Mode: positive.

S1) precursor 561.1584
moz:561.158; height:999; ion:C25H30NaO13+ precursor / moz:517.167; height:60; ion:C24H30NaO11+ (loss of CO2) / moz:455.153; height:15 / moz:453.101; height:110; ion:C18H22NaO12+ (loss of C7H8O)
moz:335.095; height:142; ion:C11H20NaO10+ / moz:317.084; height:353; ion:C11H18NaO9+ / moz:267.062; height:34; ion:C14H12NaO4+ / moz:249.052; height:58; ion:C14H10NaO3+
Annotation: C25H30NaO13+; most likely C25H30O13 as [M+Na]+. No structure assigned. Confidence 0.99. RT = 295 s.
Possible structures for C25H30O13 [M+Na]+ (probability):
  O=C(OCc1ccccc1)c1c(O)cccc1OC1OC(COC2OCC(O)C(O)C2O)C(O)C(O)C1O (in silico), p=15%
  O=C(OCc1ccccc1)c1c(O)cccc1OC1OC(COC2OCC(O)(CO)C2O)C(O)C(O)C1O, p=8%
  none of these, p=77%

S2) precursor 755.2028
moz:465.103; height:243; ion:C21H21O12+ / moz:303.050; height:999; ion:C15H11O7+ / moz:189.076; height:119; ion:C8H13O5+ / moz:145.050; height:108; ion:C6H9O4+
moz:129.055; height:344; ion:C6H9O3+ / moz:127.039; height:297; ion:C6H7O3+ / moz:111.044; height:480; ion:C6H7O2+ / moz:103.039; height:90; ion:C4H7O3+
moz:85.029; height:150; ion:C4H5O2+ / moz:83.050; height:328; ion:C5H7O+ / moz:69.034; height:91; ion:C4H5O+
Annotation: Composition C33H39O20+; not identified further. Likely class: Flavonoids. Confidence 0.99. RT = 289 s

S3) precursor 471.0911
moz:471.090; height:999; ion:C21H20NaO11+ precursor / moz:439.066; height:68; ion:C20H16NaO10+ (loss of CH4O) / moz:411.072; height:20; ion:C21H15O9+ (loss of H5NaO2) / moz:309.037; height:205; ion:C15H10NaO6+ (loss of C6H10O5)
moz:308.029; height:51; ion:C15H9NaO6+• / moz:303.050; height:113; ion:C15H11O7+ (loss of C6H9NaO4) / moz:301.034; height:14; ion:C15H9O7+ (loss of C6H11NaO4) / moz:185.042; height:109; ion:C6H10NaO5+
moz:171.065; height:35; ion:C8H11O4+ / moz:170.057; height:25; ion:C8H10O4+• / moz:169.050; height:34; ion:C8H9O4+ / moz:141.055; height:20; ion:C7H9O3+
moz:139.039; height:87; ion:C7H7O3+ / moz:128.047; height:13
Annotation: Kaempferol-3-O-glucoside, O=c1c(OC2OC(CO)C(O)C(O)C2O)c(-c2ccc(O)cc2)oc2cc(O)cc(O)c12 or a close isomer (C21H20O11, [M+Na]+). Confidence 1.00. RT = 288 s.
Possible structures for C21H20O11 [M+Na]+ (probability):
  Kaempferol-3-O-glucoside, O=c1c(OC2OC(CO)C(O)C(O)C2O)c(-c2ccc(O)cc2)oc2cc(O)cc(O)c12, p=17%
  none of these, p=83%

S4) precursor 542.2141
moz:524.202; height:116; ion:C27H30N3O8+ (loss of H2O) / moz:506.193; height:94; ion:C27H28N3O7+ (loss of 2 H2O) / moz:492.177; height:495; ion:C26H26N3O7+ (loss of CH6O2) / moz:464.183; height:330; ion:C25H26N3O6+ (loss of C2H6O3)
moz:446.170; height:167; ion:C25H24N3O5+ (loss of C2H8O4) / moz:371.123; height:236; ion:C19H19N2O6+ (loss of C8H13NO3) / moz:359.123; height:365; ion:C18H19N2O6+ (loss of C9H13NO3) / moz:341.115; height:72
moz:339.098; height:291; ion:C18H15N2O5+ / moz:327.097; height:192; ion:C17H15N2O5+ / moz:299.103; height:85; ion:C16H15N2O4+ / moz:295.106; height:63
moz:283.109; height:54; ion:C16H15N2O3+ / moz:221.117; height:82; ion:C13H17O3+ / moz:166.086; height:999; ion:C9H12NO2+ / moz:138.091; height:187; ion:C8H12NO+
moz:136.075; height:44; ion:C8H10NO+ / moz:110.097; height:41; ion:C7H12N+
Annotation: C27H32N3O9+; most likely C27H31N3O9 as [M+H]+. No structure assigned. Confidence 0.97. RT = 291 s

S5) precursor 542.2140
moz:524.205; height:102; ion:C27H30N3O8+ (loss of H2O) / moz:506.191; height:70; ion:C27H28N3O7+ (loss of 2 H2O) / moz:492.177; height:441; ion:C26H26N3O7+ (loss of CH6O2) / moz:474.167; height:73; ion:C26H24N3O6+ (loss of CH8O3)
moz:464.182; height:377; ion:C25H26N3O6+ (loss of C2H6O3) / moz:446.171; height:179; ion:C25H24N3O5+ (loss of C2H8O4) / moz:436.188; height:57; ion:C24H26N3O5+ (loss of C3H6O4) / moz:371.124; height:229; ion:C19H19N2O6+ (loss of C8H13NO3)
moz:359.124; height:335; ion:C18H19N2O6+ (loss of C9H13NO3) / moz:353.113; height:55; ion:C19H17N2O5+ (loss of C8H15NO4) / moz:339.098; height:312; ion:C18H15N2O5+ / moz:327.098; height:215; ion:C17H15N2O5+
moz:299.105; height:48 / moz:295.107; height:44; ion:C17H15N2O3+ / moz:283.107; height:52; ion:C16H15N2O3+ / moz:166.086; height:999; ion:C9H12NO2+
moz:138.091; height:176; ion:C8H12NO+ / moz:110.097; height:46; ion:C7H12N+
Annotation: C27H32N3O9+; most likely C27H31N3O9 as [M+H]+. No structure assigned. Confidence 0.99. RT = 290 s

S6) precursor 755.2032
moz:614.650; height:72 / moz:606.307; height:62 / moz:492.111; height:81 / moz:465.104; height:374; ion:C21H21O12+
moz:406.783; height:69 / moz:397.452; height:68 / moz:345.061; height:69; ion:C17H13O8+ / moz:303.051; height:999; ion:C15H11O7+
moz:291.107; height:68; ion:C12H19O8+ / moz:189.076; height:95; ion:C8H13O5+ / moz:145.050; height:100; ion:C6H9O4+ / moz:129.055; height:372; ion:C6H9O3+
moz:127.039; height:285; ion:C6H7O3+ / moz:111.044; height:503; ion:C6H7O2+ / moz:103.039; height:69; ion:C4H7O3+ / moz:85.029; height:117; ion:C4H5O2+
moz:83.050; height:319; ion:C5H7O+ / moz:69.034; height:67; ion:C4H5O+
Annotation: C33H39O20+; most likely C33H38O20 as [M+H]+. No structure assigned. Likely class: Flavonoids. Confidence 0.97. RT = 290 s

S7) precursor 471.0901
moz:471.090; height:540; ion:C21H20NaO11+ precursor / moz:453.046; height:44 / moz:325.032; height:999; ion:C15H10NaO7+ (loss of C6H10O4) / moz:169.047; height:190; ion:C6H10NaO4+
Annotation: C21H20O11, seen as [M+Na]+. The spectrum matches quercitrin, CC1OC(Oc2c(-c3ccc(O)c(O)c3)oc3cc(O)cc(O)c3c2=O)C(O)C(O)C1O (MSI level 2). Regioisomers cannot be ruled out by MS2. (Phenylpropanoids and polyketides / Flavonoids). RT = 292 s

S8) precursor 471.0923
moz:471.092; height:999; ion:C23H19O11+ precursor / moz:439.066; height:410; ion:C22H15O10+ (loss of CH4O) / moz:411.072; height:106; ion:C21H15O9+ (loss of C2H4O2) / moz:329.029; height:51; ion:C16H9O8+ (loss of C7H10O3)
moz:325.032; height:34 / moz:303.050; height:748; ion:C15H11O7+ (loss of C8H8O4) / moz:302.042; height:50 / moz:301.033; height:95; ion:C15H9O7+ (loss of C8H10O4)
moz:273.040; height:34; ion:C14H9O6+ (loss of C9H10O5) / moz:171.065; height:188; ion:C8H11O4+ / moz:170.057; height:137; ion:C8H10O4+• / moz:169.049; height:218; ion:C8H9O4+
moz:143.070; height:46; ion:C7H11O3+ / moz:141.055; height:95; ion:C7H9O3+ / moz:139.039; height:464; ion:C7H7O3+ / moz:128.047; height:71
Annotation: Tentative composition C23H19O11+. Confidence 0.83. RT = 294 s

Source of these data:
Organism: Quercus velutina
MS platform: Orbitrap Fusion
Setting: botanical garden, adult live plants
Material: stem
Dataset: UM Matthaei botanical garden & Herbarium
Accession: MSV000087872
